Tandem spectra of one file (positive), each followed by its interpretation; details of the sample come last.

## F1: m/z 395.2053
strong (>30%): 275.1273 [C16H19O4+] 153.0543 [C8H9O3+]
medium (5-30%): 395.2042 [C21H31O7+ precursor] 335.1844 [C19H27O5+] 293.1739 [C17H25O4+] 289.1428 [C17H21O4+] 276.1306 261.1479 [C16H21O3+] 247.1323 [C15H19O3+] 207.1375 [C13H19O2+] 183.1376 [C11H19O2+] 165.1270 [C11H17O+] 154.0577 149.0958 [C10H13O+] 137.0959 [C9H13O+] 123.0802 [C8H11O+] 95.0853 [C7H11+] 71.0490 [C4H7O+]
Assignment: Likely formula C21H30O7 ([M+H]+, ion C21H31O7+). (p = 0.89). tR 253 s.
Possible structures for C21H30O7 [M+H]+ (probability): Emerone C, Cc1oc(=O)c2c(c1C)OC1(C)C(C2)C(C)C(C)(O)OC1C(O)C(=O)C(C)C: 0.38; other: 0.62

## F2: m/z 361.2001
strong (>30%): 205.1584 [C14H21O+] 139.0388 [C7H7O3+]
medium (5-30%): 361.2003 [C21H29O5+ precursor] 343.1896 [C21H27O4+] 325.1794 [C21H25O3+] 233.1170 [C14H17O3+] 217.1583 [C15H21O+] 187.1479 [C14H19+] 145.1009 [C11H13+] 133.1011 [C10H13+] 119.0854 [C9H11+]
weak (<5%): 344.1927 259.1686 257.1166 173.1323 173.0958 159.1166 140.0421
Assignment: Ion formula C21H29O5+; adduct and structure open. (p = 1.00). tR 256 s.

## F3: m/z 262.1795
strong (>30%): 262.1797 [C16H24NO2+ precursor] 124.0391 [C6H6NO2+]
medium (5-30%): 192.1016 [C11H14NO2+] 166.0860 [C9H12NO2+] 138.0548 [C7H8NO2+]
weak (<5%): 234.0755 152.0704 [C8H10NO2+] 125.0426 97.1011 [C7H13+] 55.0544
Assignment: Likely formula C16H23NO2 ([M+H]+, ion C16H24NO2+). (p = 0.93). tR 251 s.
Possible structures for C16H23NO2 [M+H]+ (probability): C=CC1(C)CC(C)CC(C)C1c1c(O)cc[nH]c1=O: 0.17; deoxy-PF1140, CC1CC(C)C2c3c(ccnc3O)OC(C)C2(C)C1: 0.17; Hypocrellutin B, CC1CC(C)C2c3c(cc[nH]c3=O)OC(C)(C1)C2C: 0.05; CC=C(C)CC(C)CC(C)=Cc1c(O)cc[nH]c1=O: 0.05; other: 0.56

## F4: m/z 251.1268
strong (>30%): 201.0755 183.0649 [C9H11O4+] 165.0544 [C9H9O3+] 137.0595 [C8H9O2+] 95.0490 [C6H7O+]
medium (5-30%): 251.1239 233.1160 [C14H17O3+] 177.0908 [C11H13O2+] 139.0751 [C8H11O2+] 123.0801 [C8H11O+] 109.0646 [C7H9O+] 67.0542 [C5H7+]
weak (<5%): 234.1847 202.0790 149.0706 121.0647 [C8H9O+] 111.0802 [C7H11O+] 96.0523
Assignment: Likely formula C14H18O4 ([M+H]+, ion C14H19O4+). (p = 0.96). tR 250 s.

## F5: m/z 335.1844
strong (>30%): 153.0543 [C8H9O3+]
medium (5-30%): 335.1845 [C19H27O5+ precursor] 293.1740 [C17H25O4+] 247.1323 [C15H19O3+] 183.1376 [C11H19O2+] 165.1271 [C11H17O+] 95.0853 [C7H11+] 71.0490 [C4H7O+]
weak (<5%): 318.0388 290.0442 265.1429 [C15H21O4+] 195.1376 [C12H19O2+] 154.0576 141.0544 [C7H9O3+] 125.0959 123.1166
Assignment: Ion formula C19H27O5+; adduct and structure open. (p = 0.99). tR 254 s.

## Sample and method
Source given for the study: Alternaria
Instrument: Q Exactive
Extract: ethyl acetate
Time: 3 weeks
Material: fungal culture extract
Method: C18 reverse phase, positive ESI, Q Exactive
Project: Chemical and Genetic Fungal Diversity
Tags: LCMS, ALTERNARIA
Repository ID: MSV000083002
